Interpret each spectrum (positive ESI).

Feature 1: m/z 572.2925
strong (>30%): 229.154 [C11H21N2O3+]
medium (5-30%): 227.067 [C9H11N2O5+] 229.133 [C14H17N2O+] 230.158 245.081
weak (<5%): 181.063 183.151 199.074 217.085 298.144 328.227
Assignment: Composition C25H42N5O10+; not identified further. Estimated probability 0.99. RT 2.4 min.

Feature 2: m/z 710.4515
strong (>30%): 89.060 [C4H9O2+] 103.076 [C5H11O2+] 133.086 147.102 [C7H15O3+]
medium (5-30%): 87.045 [C4H7O2+] 90.064 104.080 117.091 [C6H13O2+] 129.102 131.072 [C6H11O3+] 177.115
weak (<5%): 84.045 84.077 84.082 86.097 106.051 107.072 134.091 148.107 161.119 175.097 200.052 221.140 432.803 447.351 491.293 693.435
Assignment: Composition C31H68NO16+; not identified further. Class: Organooxygen compounds. Estimated probability 1.00. RT 3.1 min.

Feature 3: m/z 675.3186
strong (>30%): 675.320 [C30H52NaO15+ precursor]
medium (5-30%): 87.045 [C4H7O2+] 89.060 [C4H9O2+] 103.076 [C5H11O2+] 133.086 155.070
weak (<5%): 83.050 [C5H7O+] 85.066 [C5H9O+] 111.045 [C6H7O2+] 123.092 129.091 [C7H13O2+] 147.103 [C7H15O3+] 149.073 163.029 173.083 177.115 217.111 219.078 236.084 251.080 261.137 273.069 291.079 361.116 [C15H21O10+] 451.256 458.685 471.163 495.284 [C23H43O11+ (C7H9NaO4 lost)]
Assignment: Composition C30H52NaO15+; not identified further. This ion alone may not settle the call. Estimated probability 0.92. RT 4.4 min.

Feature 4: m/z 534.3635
strong (>30%): 89.060 [C4H9O2+] 91.055 [C7H7+] 103.076 [C5H11O2+] 129.091 [C7H13O2+] 133.101 147.102 [C7H15O3+] 155.070 173.081 217.107 [C10H17O5+]
medium (5-30%): 83.050 [C5H7O+] 85.065 [C5H9O+] 87.045 [C4H7O2+] 101.060 [C5H9O2+] 111.044 [C6H7O2+] 129.056 [C6H9O3+] 130.095 131.086 [C10H11+] 133.086 134.105 159.117 [C12H15+] 177.113 [C8H17O4+] 191.128 [C9H19O4+] 218.113 261.138 345.197 389.182 433.207 534.362 [C27H52NO9+ precursor]
Assignment: Ion C27H52NO9+, likely [M+NH4]+ of C27H48O9; structure open. Estimated probability 0.94. RT 5.1 min.

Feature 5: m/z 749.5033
strong (>30%): 89.060 [C4H9O2+] 155.070 173.081
medium (5-30%): 83.050 [C5H7O+] 85.102 [C6H13+] 87.045 [C4H7O2+] 103.076 [C5H11O2+] 111.044 [C6H7O2+] 121.065 [C8H9O+] 129.055 [C6H9O3+] 133.086 156.073 177.112 [C8H17O4+] 208.102 217.107 [C10H17O5+] 247.205 [C17H27O+] 291.232 [C19H31O2+] 389.180 [C18H29O9+]
weak (<5%): 101.060 [C5H9O2+] 127.075 [C7H11O2+] 131.070 [C6H11O3+] 147.080 [C10H11O+] 149.096 [C10H13O+] 165.091 174.084 261.133 316.151 433.205
Assignment: Ion C39H73O13+, likely [M+H]+ of C39H72O13; structure open. Estimated probability 0.97. RT 6.7 min.

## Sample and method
Source: Homo sapiens
Instrument: Q Exactive
Study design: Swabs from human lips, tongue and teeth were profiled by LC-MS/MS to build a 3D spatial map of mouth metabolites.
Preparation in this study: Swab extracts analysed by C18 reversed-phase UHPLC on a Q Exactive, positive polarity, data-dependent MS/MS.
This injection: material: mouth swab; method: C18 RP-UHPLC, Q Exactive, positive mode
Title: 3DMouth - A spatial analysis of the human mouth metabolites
Keywords: Human, Swab, Mouth, Teeth
Accession: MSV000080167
